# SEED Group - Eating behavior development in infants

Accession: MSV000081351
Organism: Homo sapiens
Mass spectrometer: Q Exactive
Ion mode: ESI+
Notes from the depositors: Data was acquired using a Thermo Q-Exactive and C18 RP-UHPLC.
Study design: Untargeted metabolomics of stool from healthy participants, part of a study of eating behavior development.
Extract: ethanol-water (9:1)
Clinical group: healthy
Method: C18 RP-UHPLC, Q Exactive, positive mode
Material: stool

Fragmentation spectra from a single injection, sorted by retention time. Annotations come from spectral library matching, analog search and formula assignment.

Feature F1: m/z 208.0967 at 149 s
{"peak_mz": [55.055,80.050,83.049,84.960,101.060,108.044,120.081,121.084,122.060,148.076,150.091,162.091,166.086,180.102,184.969,208.097], "ab": [10.6,6.2,5.0,4.0,17.2,26.0,100.0,3.4,9.1,7.1,6.5,14.4,20.0,13.2,7.3,7.0], "ion": ["C4H7+","C5H6N+","C5H7O+","","C5H9O2+","C6H6NO+","C8H10N+ (loss of C3H4O3)","","C7H8NO+ (loss of C4H6O2)","C9H10NO+ (loss of C2H4O2)","C9H12NO+ (loss of C2H2O2)","C10H12NO+ (loss of CH2O2)","C9H12NO2+ (loss of C2H2O)","C10H14NO2+ (loss of CO)","","C11H14NO3+ (precursor)"]}
Annotation: Ion formula C11H14NO3+; adduct and structure open. Likely class: Carboxylic acids and derivatives. (p = 1.00)

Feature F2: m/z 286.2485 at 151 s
{"peak_mz": [72.081,84.081,86.096,99.080,100.076,156.138,170.154,171.148,220.065,223.028,241.038,269.222,286.248], "ab": [4.9,5.1,3.5,2.7,86.9,47.2,13.7,2.7,3.3,4.3,2.9,4.9,100.0], "ion": ["C4H10N+","C5H10N+","C5H12N+","","C5H10NO+","C9H18NO+","C10H20NO+","","","","","C15H29N2O2+ (loss of NH3)","C15H32N3O2+ (precursor)"]}
Annotation: Likely formula C15H31N3O2 ([M+H]+, ion C15H32N3O2+). (p = 0.91).
Ranked candidates for C15H31N3O2 [M+H]+: 0.13 CCCCCC(=O)NCCCCNCCCNC(C)=O (in silico) | 0.10 CC(=O)NCCCNCCCCNC(=O)C(C)C(C)C (in silico) | 0.77 none of these

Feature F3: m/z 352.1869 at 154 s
{"peak_mz": [60.045,70.065,72.081,84.081,86.097,87.044,87.055,89.060,114.091,116.071,120.081,129.102,130.086,132.102,136.076,158.118,159.113,166.086,187.107,193.097,194.100,209.141,221.093,227.104,244.097,288.201,334.136,352.184], "ab": [4.5,9.2,24.9,10.5,29.0,3.3,8.4,9.2,6.7,5.3,22.6,6.4,4.3,12.0,100.0,19.4,81.6,15.9,19.7,96.6,3.9,4.0,11.4,6.2,5.2,4.2,3.4,6.0], "ion": ["C2H6NO+","C4H8N+","C4H10N+","C5H10N+","C5H12N+","","C3H7N2O+","","C6H12NO+","C5H10NO2+","C8H10N+","C6H13N2O+","C6H12NO2+","C6H14NO2+","C8H10NO+","C8H16NO2+","C7H15N2O2+","C9H12NO2+","C8H15N2O3+","C10H13N2O2+","","","C11H13N2O3+","","C14H14NO3+","","","C17H26N3O5+ (precursor)"]}
Annotation: Likely formula C17H25N3O5 ([M+H]+, ion C17H26N3O5+). (p = 0.98).
Ranked candidates for C17H25N3O5 [M+H]+: 0.11 Gly-Tyr-Ile, CCC(C)C(NC(=O)C(Cc1ccc(O)cc1)NC(=O)CN)C(=O)O | 0.10 Gly-Tyr-Leu, CC(C)CC(NC(=O)C(Cc1ccc(O)cc1)NC(=O)CN)C(=O)O | 0.79 none of these

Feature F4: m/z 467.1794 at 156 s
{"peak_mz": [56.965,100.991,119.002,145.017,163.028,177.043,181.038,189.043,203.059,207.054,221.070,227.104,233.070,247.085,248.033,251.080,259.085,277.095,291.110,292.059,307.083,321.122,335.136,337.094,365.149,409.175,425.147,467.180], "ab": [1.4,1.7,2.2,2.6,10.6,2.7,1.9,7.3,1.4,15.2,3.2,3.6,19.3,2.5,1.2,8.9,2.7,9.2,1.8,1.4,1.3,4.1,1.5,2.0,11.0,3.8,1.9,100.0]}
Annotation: Not annotated.

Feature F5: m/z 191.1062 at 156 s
{"peak_mz": [67.055,79.054,81.070,91.054,93.070,105.070,107.085,117.070,119.085,121.101,129.070,131.085,135.117,145.101,147.080,149.096,163.112,164.116,173.096,191.106], "ab": [8.8,15.9,5.8,7.2,17.3,4.0,14.7,6.1,21.4,7.9,3.1,39.1,41.6,32.5,5.2,22.5,100.0,4.9,7.4,24.5], "ion": ["C5H7+","C6H7+","C6H9+","C7H7+","C7H9+ (loss of C5H6O2)","C8H9+ (loss of C4H6O2)","C8H11+ (loss of C4H4O2)","C9H9+ (loss of C3H6O2)","C9H11+ (loss of C3H4O2)","C9H13+ (loss of C3H2O2)","","C10H11+ (loss of C2H4O2)","C10H15+ (loss of C2O2)","C11H13+ (loss of CH2O2)","C10H11O+ (loss of C2H4O)","C10H13O+ (loss of C2H2O)","C11H15O+ (loss of CO)","","C12H13O+ (loss of H2O)","C12H15O2+ (precursor)"]}
Annotation: Ion formula C12H15O2+; adduct and structure open. (p = 1.00)

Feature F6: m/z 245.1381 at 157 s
{"peak_mz": [86.096,115.087,119.085,121.101,122.104,135.117,145.101,149.096,163.112,181.122,191.107,209.117,217.075,227.128], "ab": [8.7,5.3,6.3,100.0,3.7,4.9,4.2,5.6,22.7,15.9,24.9,7.5,3.4,13.1], "ion": ["","","C9H11+","C9H13+","","C10H15+","C11H13+","C10H13O+ (loss of C2H8O4)","C11H15O+ (loss of CH6O4)","C11H17O2+ (loss of CH2O2 + H2O)","C12H15O2+ (loss of 3 H2O)","C12H17O3+ (loss of 2 H2O)","","C12H19O4+ (loss of H2O)"]}
Annotation: Likely formula C12H20O5 ([M+H]+, ion C12H21O5+). (p = 0.98)

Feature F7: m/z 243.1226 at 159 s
{"peak_mz": [72.081,86.096,91.054,102.091,117.070,119.085,123.117,125.060,130.086,133.101,137.096,144.102,147.080,161.096,165.091,179.106,180.110,189.091,205.091,207.101,225.112,243.121], "ab": [6.6,4.9,7.7,9.2,7.0,83.1,3.1,7.1,6.7,21.1,22.4,4.4,8.9,43.5,61.7,100.0,4.7,18.0,4.5,20.7,10.0,5.1], "ion": ["","","C7H7+","","C9H9+","C9H11+","","C7H9O2+","","","C9H13O+","","C10H11O+ (loss of C2H8O4)","C11H13O+ (loss of CH6O4)","C10H13O2+ (loss of C2H6O3)","C11H15O2+ (loss of CH2O2 + H2O)","","C12H13O2+ (loss of 3 H2O)","","C12H15O3+ (loss of 2 H2O)","C12H17O4+ (loss of H2O)","C12H19O5+ (precursor)"]}
Annotation: Likely formula C12H18O5 ([M+H]+, ion C12H19O5+). (p = 0.88)

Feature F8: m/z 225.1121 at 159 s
{"peak_mz": [91.054,105.070,107.085,117.070,119.085,120.089,125.060,133.101,137.096,147.080,161.096,165.091,179.106,189.091,207.100], "ab": [12.3,3.6,3.5,8.2,100.0,4.7,6.2,24.6,28.4,7.2,32.3,29.4,36.4,7.0,3.2], "ion": ["C7H7+","","","C9H9+","C9H11+","","C7H9O2+","","C9H13O+ (loss of C3H4O3)","C10H11O+ (loss of C2H6O3)","C11H13O+ (loss of CH2O2 + H2O)","C10H13O2+ (loss of C2H4O2)","C11H15O2+ (loss of CH2O2)","C12H13O2+ (loss of 2 H2O)",""]}
Annotation: Likely formula C12H16O4 ([M+H]+, ion C12H17O4+). (p = 0.72)

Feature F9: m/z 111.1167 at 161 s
{"peak_mz": [55.055,56.965,60.045,67.055,69.070,70.013,70.073,77.013,79.018,87.004,88.004,88.023], "ab": [32.4,30.7,5.1,3.4,100.0,6.1,3.2,4.4,38.4,13.4,3.6,23.9], "ion": ["C4H7+ (loss of C4H8)","","","","C5H9+ (loss of C3H6)","","","","","","",""]}
Annotation: Ion formula C8H15+; adduct and structure open. Another ion of the same compound would help confirm this. (p = 0.98)

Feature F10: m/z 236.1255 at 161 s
{"peak_mz": [55.055,55.935,56.965,69.070,70.065,72.081,81.070,84.081,84.960,86.060,86.096,93.070,95.085,105.070,107.049,116.071,119.086,129.102,161.132,183.912,190.086,195.149,201.922,212.964,213.923,218.082,218.167,236.126], "ab": [7.0,6.3,12.9,10.3,23.4,35.6,7.1,15.2,5.1,5.4,37.5,5.4,5.6,5.4,4.7,13.5,5.0,8.8,5.6,4.9,8.2,8.6,5.5,6.6,20.1,7.3,4.7,100.0], "ion": ["C4H7+","","","C5H9+","C4H8N+","C4H10N+","C6H9+","C5H10N+","","C4H8NO+","C5H12N+","C7H9+","C7H11+","C8H9+","C7H7O+","C5H10NO2+","C9H11+","","","","","","","","","","","C11H19NNaO3+ (precursor)"]}
Annotation: Ion formula C11H19NNaO3+; adduct and structure open. Another ion of the same compound would help confirm this. (p = 0.97)

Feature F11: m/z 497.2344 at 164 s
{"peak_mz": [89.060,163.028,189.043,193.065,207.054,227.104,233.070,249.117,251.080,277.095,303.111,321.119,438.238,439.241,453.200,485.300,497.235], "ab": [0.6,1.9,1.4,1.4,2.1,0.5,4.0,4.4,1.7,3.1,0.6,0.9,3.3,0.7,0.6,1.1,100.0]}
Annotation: Unassigned.

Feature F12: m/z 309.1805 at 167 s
{"peak_mz": [55.055,57.070,69.070,70.065,72.081,74.024,81.034,83.049,83.086,84.081,85.028,86.096,96.044,110.060,112.076,116.070,120.081,126.091,129.102,130.086,132.102,136.076,150.091,183.113,209.129,263.175,305.058,309.180], "ab": [4.5,2.7,3.1,7.6,5.7,8.7,11.7,4.4,2.7,8.1,3.2,30.1,56.9,2.7,5.8,4.3,3.2,2.8,2.5,13.8,8.7,4.6,5.3,2.6,3.5,3.4,2.5,100.0], "ion": ["C4H7+","C4H9+","C5H9+","C4H8N+","C4H10N+","C2H4NO2+","C5H5O+","C5H7O+","C6H11+","C5H10N+","C4H5O2+","C5H12N+","C5H6NO+","C6H8NO+","C6H10NO+","C5H10NO2+","C8H10N+","C7H12NO+","C6H13N2O+","C6H12NO2+","C6H14NO2+","C8H10NO+","C9H12NO+","C9H15N2O2+","C11H17N2O2+","C15H23N2O2+ (loss of CH2O2)","","C16H25N2O4+ (precursor)"]}
Annotation: Ion formula probably C16H25N2O4+. Likely class: Carboxylic acids and derivatives. (p = 0.71)

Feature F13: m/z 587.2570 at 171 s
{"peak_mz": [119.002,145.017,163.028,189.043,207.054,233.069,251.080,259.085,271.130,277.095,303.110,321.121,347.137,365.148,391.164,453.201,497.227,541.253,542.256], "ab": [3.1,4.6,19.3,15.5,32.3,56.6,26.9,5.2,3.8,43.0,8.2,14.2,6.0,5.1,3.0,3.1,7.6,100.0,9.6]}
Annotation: Not annotated.

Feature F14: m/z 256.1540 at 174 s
{"peak_mz": [70.065,72.080,84.080,84.959,86.096,89.060,112.087,114.091,116.071,133.086,157.101,169.134,175.112,203.106,204.110,211.155,228.182,232.928,239.149,256.155], "ab": [12.2,6.1,3.4,3.0,7.7,9.4,4.6,7.3,6.7,5.7,53.9,4.5,35.4,100.0,5.2,4.3,13.7,4.3,10.2,10.1], "ion": ["","","","","","C4H9O2+","","","","","C12H13+ (loss of CH9NO4)","","C12H15O+ (loss of CH7NO3)","C13H15O2+ (loss of 2 H2O + NH3)","","","","","","C13H22NO4+ (precursor)"]}
Annotation: Likely formula C13H18O4 ([M+NH4]+, ion C13H22NO4+). (p = 0.92)

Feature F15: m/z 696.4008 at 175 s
{"peak_mz": [70.065,79.054,81.034,83.049,86.096,87.044,89.060,95.049,130.086,133.086,177.112,293.143], "ab": [5.2,4.7,7.5,5.3,6.2,10.3,100.0,5.3,4.8,64.5,15.7,6.3], "ion": ["","C6H7+","C5H5O+","C5H7O+","","C4H7O2+","C4H9O2+","C6H7O+","","","C8H17O4+",""]}
Annotation: Likely formula C29H58O17 ([M+NH4]+, ion C29H62NO17+). Likely class: Organooxygen compounds. (p = 0.92).
Ranked candidates for C29H58O17 [M+NH4]+: 0.14 OCCOCCOCCOCCOCCOCCOCCOCCOCCOCCOCCOCCOC1OCC(O)C(O)C1O (in silico) | 0.04 OCCOCCOCCOCCOCCOCCOCCOCCOCCOCCOCCOCCOC1OC(CO)C(O)C1O (in silico) | 0.82 none of these

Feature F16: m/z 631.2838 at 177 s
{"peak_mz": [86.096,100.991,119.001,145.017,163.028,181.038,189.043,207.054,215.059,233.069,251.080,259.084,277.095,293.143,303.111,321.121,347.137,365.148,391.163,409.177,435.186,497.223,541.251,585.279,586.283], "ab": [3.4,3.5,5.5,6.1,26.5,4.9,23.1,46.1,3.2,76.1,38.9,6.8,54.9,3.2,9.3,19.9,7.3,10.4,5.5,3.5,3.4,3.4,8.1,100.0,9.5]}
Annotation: Not annotated.

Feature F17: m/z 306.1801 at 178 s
{"peak_mz": [70.065,72.081,86.096,124.076,126.091,136.076,138.091,144.102,149.071,152.071,164.071,167.081,168.089,169.097,170.081,181.097,182.081,219.113,232.120,243.113,260.114,261.123,261.159,262.166,271.144,289.154,290.157,306.181], "ab": [3.0,2.8,3.6,3.3,4.3,11.4,34.1,2.8,16.0,11.9,71.1,24.8,3.1,6.5,3.8,5.7,16.8,2.5,11.7,4.2,5.1,7.9,5.3,2.7,5.1,36.0,2.7,100.0], "ion": ["C4H8N+","","C5H12N+","C7H10NO+","C7H12NO+","C8H10NO+","C8H12NO+","","C8H9N2O+","C8H10NO2+","C9H10NO2+","C8H11N2O2+","","C8H13N2O2+","C8H12NO3+","C9H13N2O2+","C9H12NO3+","","C13H16N2O2+•","C14H15N2O2+ (loss of C2H9NO)","","C14H17N2O3+ (loss of C2H7N)","C15H21N2O2+ (loss of CH3NO)","","C16H19N2O2+ (loss of H2O + NH3)","C16H21N2O3+ (loss of NH3)","","C16H24N3O3+ (precursor)"]}
Annotation: Ion formula probably C16H24N3O3+. (p = 0.59)

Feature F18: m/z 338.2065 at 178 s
{"peak_mz": [70.065,72.081,81.070,83.086,84.081,86.060,86.096,95.085,110.060,116.071,120.081,124.076,126.091,130.086,136.076,161.107,163.123,175.123,178.086,179.118,196.097,212.128,214.107,235.144,294.193,320.196,321.203,338.209], "ab": [17.6,12.2,7.4,8.2,24.5,13.6,19.5,11.3,7.3,7.0,8.8,7.5,13.3,12.8,12.1,52.3,8.3,13.9,7.7,8.0,25.9,8.7,36.8,11.2,6.6,100.0,6.8,48.3], "ion": ["C4H8N+","C4H10N+","C6H9+","C6H11+","C5H10N+","C4H8NO+","C5H12N+","C7H11+","C6H8NO+","C5H10NO2+","C8H10N+","C7H10NO+","C7H12NO+","C6H12NO2+","C8H10NO+","C10H13N2+","C10H15N2+","C11H15N2+","C10H12NO2+","C10H15N2O+","C10H14NO3+","C11H18NO3+","C10H16NO4+","C13H19N2O2+","","C17H26N3O3+ (loss of H2O)","","C17H28N3O4+ (precursor)"]}
Annotation: Likely formula C17H27N3O4 ([M+H]+, ion C17H28N3O4+). (p = 0.82)

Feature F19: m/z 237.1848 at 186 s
{"peak_mz": [55.055,57.070,67.055,69.070,81.070,83.086,84.081,86.096,93.070,95.085,97.101,107.085,109.101,111.117,121.101,123.117,135.117,137.132,139.112,157.122,163.112,177.164,181.122,201.164,209.165,213.922,219.174,237.183], "ab": [5.4,5.4,10.4,9.5,32.1,9.6,4.8,9.4,5.6,100.0,12.1,14.8,55.3,6.0,32.5,20.6,8.1,13.0,8.9,4.8,7.4,16.5,5.4,4.4,4.4,4.4,8.3,35.7], "ion": ["C4H7+","C4H9+","C5H7+","C5H9+","C6H9+","C6H11+","","","C7H9+","C7H11+","C7H13+","C8H11+","C8H13+","C8H15+","C9H13+","C9H15+","C10H15+","C10H17+","C9H15O+ (loss of C6H10O)","C9H17O2+ (loss of C6H8)","C11H15O+ (loss of C4H10O)","C13H21+ (loss of C2H4O2)","C11H17O2+ (loss of C4H8)","C15H21+ (loss of 2 H2O)","","","C15H23O+ (loss of H2O)","C15H25O2+ (precursor)"]}
Annotation: Likely formula C15H24O2 ([M+H]+, ion C15H25O2+). (p = 0.87)

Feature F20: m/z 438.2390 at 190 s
{"peak_mz": [70.065,72.081,84.081,86.096,87.044,89.060,116.070,119.049,120.081,131.049,147.044,200.107,203.118,204.102,218.118,221.128,245.070,274.191,275.175,292.201,293.204,343.167,421.214,438.242], "ab": [12.0,28.5,3.5,8.9,4.0,6.2,3.3,3.4,4.0,12.2,89.1,6.3,8.9,100.0,5.5,13.3,4.5,8.7,20.1,65.2,4.1,3.1,3.5,53.3], "ion": ["","C4H10N+","","","","","","C8H7O+","","","C9H7O2+","","C12H15N2O+","C12H14NO2+","","C12H17N2O2+","","C16H24N3O+","C16H23N2O2+","C16H26N3O2+","","","","C25H32N3O4+ (precursor)"]}
Annotation: [M+H]+ of C25H31N3O4. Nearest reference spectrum Dicoumaroyl Spermidine, O=C(C=Cc1ccc(O)cc1)NCCCCNCCCNC(=O)C=Cc1ccc(O)cc1; the fit is partial, so an isomer is as likely. Class: Benzenoids > Benzene and substituted derivatives.

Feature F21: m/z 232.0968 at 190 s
{"peak_mz": [86.096,91.054,158.096,186.091,187.095,232.097], "ab": [4.9,22.4,19.3,100.0,5.2,3.8], "ion": ["","C7H7+","C11H12N+ (loss of C2H2O3)","C12H12NO+ (loss of CH2O2)","","C13H14NO3+ (precursor)"]}
Annotation: Likely formula C13H13NO3 ([M+H]+, ion C13H14NO3+). (p = 0.88)

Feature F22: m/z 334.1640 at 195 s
{"peak_mz": [70.065,72.081,84.081,86.096,107.049,126.091,133.065,145.065,161.059,164.071,182.081,187.075,205.086,210.112,239.106,263.106,281.117,282.120], "ab": [4.8,3.3,3.5,6.4,30.4,4.4,56.9,9.3,6.9,4.2,3.2,22.2,11.9,9.1,5.6,18.2,100.0,9.5], "ion": ["","","","","C7H7O+","","C9H9O+","C10H9O+","C10H9O2+","C9H10NO2+","","C12H11O2+","C12H13O3+","C11H16NO3+","C16H15O2+ (loss of C2H9NO3)","C18H15O2+ (loss of H9NO3)","C18H17O3+ (loss of 2 H2O + NH3)",""]}
Annotation: Likely formula C18H20O5 ([M+NH4]+, ion C18H24NO5+). (p = 0.96)
